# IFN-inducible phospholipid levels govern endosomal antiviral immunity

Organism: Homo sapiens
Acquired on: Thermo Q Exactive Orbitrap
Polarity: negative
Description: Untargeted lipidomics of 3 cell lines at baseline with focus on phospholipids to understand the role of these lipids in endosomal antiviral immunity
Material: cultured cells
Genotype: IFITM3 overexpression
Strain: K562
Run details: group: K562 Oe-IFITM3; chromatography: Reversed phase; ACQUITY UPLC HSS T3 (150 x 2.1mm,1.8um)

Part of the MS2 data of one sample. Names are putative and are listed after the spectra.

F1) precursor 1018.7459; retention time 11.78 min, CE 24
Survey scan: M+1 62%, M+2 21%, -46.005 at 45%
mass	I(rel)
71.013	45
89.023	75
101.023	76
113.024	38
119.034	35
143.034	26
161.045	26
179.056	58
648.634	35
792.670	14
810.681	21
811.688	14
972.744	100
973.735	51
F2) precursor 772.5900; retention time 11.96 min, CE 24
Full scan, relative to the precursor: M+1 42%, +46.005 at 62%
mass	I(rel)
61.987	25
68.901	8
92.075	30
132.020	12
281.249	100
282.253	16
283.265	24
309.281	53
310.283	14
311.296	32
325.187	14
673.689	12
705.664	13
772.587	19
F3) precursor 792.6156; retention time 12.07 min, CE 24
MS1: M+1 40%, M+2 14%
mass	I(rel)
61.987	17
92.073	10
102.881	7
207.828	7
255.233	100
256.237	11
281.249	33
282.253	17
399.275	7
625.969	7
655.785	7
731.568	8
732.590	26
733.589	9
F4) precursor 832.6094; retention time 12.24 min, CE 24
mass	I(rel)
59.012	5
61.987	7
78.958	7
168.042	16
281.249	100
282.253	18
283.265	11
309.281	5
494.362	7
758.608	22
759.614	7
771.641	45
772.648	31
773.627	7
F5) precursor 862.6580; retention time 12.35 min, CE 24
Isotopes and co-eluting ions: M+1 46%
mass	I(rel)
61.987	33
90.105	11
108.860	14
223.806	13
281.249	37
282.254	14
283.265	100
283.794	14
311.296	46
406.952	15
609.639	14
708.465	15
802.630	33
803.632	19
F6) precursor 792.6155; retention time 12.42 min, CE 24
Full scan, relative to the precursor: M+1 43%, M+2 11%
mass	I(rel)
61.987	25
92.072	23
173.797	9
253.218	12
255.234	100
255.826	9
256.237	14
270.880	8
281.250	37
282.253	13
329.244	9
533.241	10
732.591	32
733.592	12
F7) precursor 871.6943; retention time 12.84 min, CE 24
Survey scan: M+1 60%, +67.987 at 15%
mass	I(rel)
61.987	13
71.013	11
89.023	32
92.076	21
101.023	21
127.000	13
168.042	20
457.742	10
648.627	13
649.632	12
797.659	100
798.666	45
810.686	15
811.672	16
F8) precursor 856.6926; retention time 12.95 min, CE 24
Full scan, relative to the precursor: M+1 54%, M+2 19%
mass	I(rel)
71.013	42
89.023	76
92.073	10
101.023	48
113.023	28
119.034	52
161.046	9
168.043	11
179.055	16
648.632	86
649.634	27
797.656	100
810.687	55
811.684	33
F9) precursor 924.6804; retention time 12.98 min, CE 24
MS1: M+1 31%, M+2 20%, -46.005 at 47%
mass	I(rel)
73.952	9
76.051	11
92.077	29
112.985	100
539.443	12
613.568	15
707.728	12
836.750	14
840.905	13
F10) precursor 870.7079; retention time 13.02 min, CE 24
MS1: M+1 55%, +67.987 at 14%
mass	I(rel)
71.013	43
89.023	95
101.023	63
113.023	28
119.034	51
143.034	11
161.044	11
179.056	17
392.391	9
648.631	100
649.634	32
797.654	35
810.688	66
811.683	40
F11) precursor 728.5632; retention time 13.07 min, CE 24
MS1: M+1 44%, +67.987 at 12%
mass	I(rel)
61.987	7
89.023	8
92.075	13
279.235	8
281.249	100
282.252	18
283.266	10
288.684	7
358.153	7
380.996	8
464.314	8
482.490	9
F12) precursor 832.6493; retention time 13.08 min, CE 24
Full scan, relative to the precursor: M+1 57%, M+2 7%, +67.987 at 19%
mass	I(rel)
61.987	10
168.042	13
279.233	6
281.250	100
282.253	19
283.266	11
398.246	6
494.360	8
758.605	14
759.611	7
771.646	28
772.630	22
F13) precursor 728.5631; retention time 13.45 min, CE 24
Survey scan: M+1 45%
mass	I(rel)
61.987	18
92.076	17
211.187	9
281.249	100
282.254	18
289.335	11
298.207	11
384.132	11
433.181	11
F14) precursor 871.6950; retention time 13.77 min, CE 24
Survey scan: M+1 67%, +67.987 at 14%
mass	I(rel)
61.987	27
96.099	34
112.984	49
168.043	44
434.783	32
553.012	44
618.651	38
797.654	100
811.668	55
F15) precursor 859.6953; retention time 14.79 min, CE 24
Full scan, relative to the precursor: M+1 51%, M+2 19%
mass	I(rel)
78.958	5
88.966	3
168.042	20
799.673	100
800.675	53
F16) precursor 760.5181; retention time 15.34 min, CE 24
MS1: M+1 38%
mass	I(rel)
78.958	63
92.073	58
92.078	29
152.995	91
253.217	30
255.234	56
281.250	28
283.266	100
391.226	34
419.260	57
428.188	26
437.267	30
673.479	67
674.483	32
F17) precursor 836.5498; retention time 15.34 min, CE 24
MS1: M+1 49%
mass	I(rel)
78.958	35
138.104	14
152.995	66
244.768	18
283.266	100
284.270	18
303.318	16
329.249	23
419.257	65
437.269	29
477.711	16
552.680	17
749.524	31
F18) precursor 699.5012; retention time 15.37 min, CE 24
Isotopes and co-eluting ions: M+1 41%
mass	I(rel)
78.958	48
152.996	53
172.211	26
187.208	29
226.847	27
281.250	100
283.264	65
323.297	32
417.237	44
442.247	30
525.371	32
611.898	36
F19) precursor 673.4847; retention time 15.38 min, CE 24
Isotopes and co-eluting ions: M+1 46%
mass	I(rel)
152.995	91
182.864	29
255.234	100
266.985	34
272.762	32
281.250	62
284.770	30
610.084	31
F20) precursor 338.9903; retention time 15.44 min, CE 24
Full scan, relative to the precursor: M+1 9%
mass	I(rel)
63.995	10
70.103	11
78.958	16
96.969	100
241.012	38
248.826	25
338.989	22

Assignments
F1 (1018.7459): Ion formula C55H104NO15-; adduct and structure open.
Annotated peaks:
972.744 = C54H102NO13- (loss of CH2O2)
811.688 = C52H91O6-
810.681 = C48H92NO8-
792.670 = C48H90NO7-
648.634 = C42H82NO3-
179.056 = C6H11O6-
161.045 = C6H9O5-
143.034 = C6H7O4-
119.034 = C4H7O4-
113.024 = C5H5O3-
101.023 = C4H5O3-
89.023 = C3H5O3-
71.013 = C3H3O2-
F2 (772.5900): Ion formula C43H83NO8P-; adduct and structure open.
Annotated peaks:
772.587 = precursor
311.296 = C20H39O2-
309.281 = C20H37O2-
283.265 = C18H35O2-
281.249 = C18H33O2-
F3 (792.6156): Ion formula C43H87NO9P-; adduct and structure open.
Annotated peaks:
732.590 = C41H83NO7P- (loss of C2H4O2)
731.568 = C41H80O8P- (loss of C2H7NO)
399.275 = C22H39O6-
281.249 = C18H33O2-
255.233 = C16H31O2-
92.073 = C3H10NO2-
F4 (832.6094): Lipid PC 36:1 (C44H86NO8P, [M+HCOO]-); chains and positions are not fixed.
Annotated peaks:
758.608 = C43H85NO7P- (loss of C2H2O3)
494.362 = C25H53NO6P-
309.281 = C20H37O2-
283.265 = C18H35O2-
281.249 = C18H33O2-
168.042 = C4H11NO4P-
78.958 = O3P-
F5 (862.6580): phosphatidylcholine; PC 18:0_20:0; C46H92NO8P; [M+HCOO]-. Branching and the place of the chain on the backbone are not determined.
Annotated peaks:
802.630 = C45H89NO8P- (loss of C2H4O2)
609.639 = C44H81-
311.296 = C20H39O2-
283.265 = C18H35O2-
281.249 = C18H33O2-
F6 (792.6155): Ion formula C43H87NO9P-; adduct and structure open. Class: Glycerophospholipids.
Annotated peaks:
732.591 = C41H83NO7P- (loss of C2H4O2)
281.250 = C18H33O2-
255.234 = C16H31O2-
253.218 = C16H29O2-
92.072 = C3H10NO2-
F7 (871.6943): Ion formula C49H96N2O8P-; adduct and structure open.
Annotated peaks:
811.672 = C47H92N2O6P- (loss of C2H4O2)
168.042 = C4H11NO4P-
89.023 = C3H5O3-
71.013 = C3H3O2-
F8 (856.6926): Ion formula C49H94NO10-; adduct and structure open.
Annotated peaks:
810.687 = C48H92NO8- (loss of CH2O2)
797.656 = C47H89O9- (loss of C2H5NO)
648.632 = C42H82NO3-
179.055 = C6H11O6-
161.046 = C6H9O5-
119.034 = C4H7O4-
113.023 = C5H5O3-
101.023 = C4H5O3-
92.073 = C3H10NO2-
89.023 = C3H5O3-
71.013 = C3H3O2-
F9 (924.6804): Ion formula C50H95NNaO12-; adduct and structure open. This ion alone may not settle the call.
Annotated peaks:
539.443 = C34H60NaO3-
112.985 = C2H2NaO4-
F10 (870.7079): Lipid HexCer 42:1;O2 (C48H93NO8, [M+CH3COO]-); chains and positions are not fixed.
Annotated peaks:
810.688 = C48H92NO8- (loss of C2H4O2)
797.654 = C47H89O9- (loss of C3H7NO)
648.631 = C42H82NO3-
392.391 = C26H50NO-
179.056 = C6H11O6-
143.034 = C6H7O4-
119.034 = C4H7O4-
113.023 = C5H5O3-
101.023 = C4H5O3-
89.023 = C3H5O3-
71.013 = C3H3O2-
F11 (728.5632): C41H79NO7P-; most likely C41H80NO7P as [M-H]-. No structure assigned. Class: Glycerophospholipids.
Annotated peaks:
464.314 = C23H47NO6P-
283.266 = C18H35O2-
281.249 = C18H33O2-
279.235 = C18H31O2-
F12 (832.6493): Ion formula C46H91NO9P-; adduct and structure open.
Annotated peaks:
758.605 = C43H85NO7P- (loss of C3H6O2)
494.360 = C25H53NO6P-
283.266 = C18H35O2-
281.250 = C18H33O2-
279.233 = C18H31O2-
168.042 = C4H11NO4P-
F13 (728.5631): Ion formula C41H79NO7P-; adduct and structure open. Class: Glycerophospholipids.
Annotated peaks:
281.249 = C18H33O2-
F14 (871.6950): Level 3: SM 43:2;O2 | C48H95N2O6P | [M+HCOO]-.
Annotated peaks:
811.668 = C47H92N2O6P- (loss of C2H4O2)
797.654 = C46H90N2O6P- (loss of C3H6O2)
168.043 = C4H11NO4P-
F15 (859.6953): Fragments are those of a sphingomyelin. Mass fits SM 42:1;O2, C47H95N2O6P, as [M+HCOO]-. Only the total of carbons and double bonds is known.
Annotated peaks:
799.673 = C46H92N2O6P- (loss of C2H4O2)
168.042 = C4H11NO4P-
78.958 = O3P-
F16 (760.5181): PS 34:1, C40H76NO10P, [M-H]-; phosphatidylserine by its class-specific fragments.
Annotated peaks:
437.267 = C21H42O7P-
419.260 = C21H40O6P-
283.266 = C18H35O2-
281.250 = C18H33O2-
255.234 = C16H31O2-
253.217 = C16H29O2-
152.995 = C3H6O5P-
92.073 = C3H10NO2-
78.958 = O3P-
F17 (836.5498): Lipid: PS 18:0_22:5 (C46H80NO10P, [M-H]-).
Annotated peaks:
329.249 = C22H33O2-
283.266 = C18H35O2-
78.958 = O3P-
F18 (699.5012): [M-H]- of PA 18:1_18:1, C39H73O8P (rule-based lipid annotation).
Annotated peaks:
525.371 = C30H54O5P-
323.297 = C21H39O2-
283.264 = C18H35O2-
281.250 = C18H33O2-
187.208 = C12H27O-
152.996 = C3H6O5P-
78.958 = O3P-
F19 (673.4847): Fragments are those of a phosphatidic acid. Mass fits PA 16:0_18:1, C37H71O8P, as [M-H]-. Chain lengths come from the fragments; sn-positions and double-bond positions are open. Possibly an in-source product of F16.
Annotated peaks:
281.250 = C18H33O2-
255.234 = C16H31O2-
152.995 = C3H6O5P-
F20 (338.9903): Ion formula C6H13O12P2-; adduct and structure open.
Annotated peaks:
338.989 = precursor
241.012 = C6H10O8P- (loss of H3PO4)
96.969 = H2O4P-
78.958 = O3P-
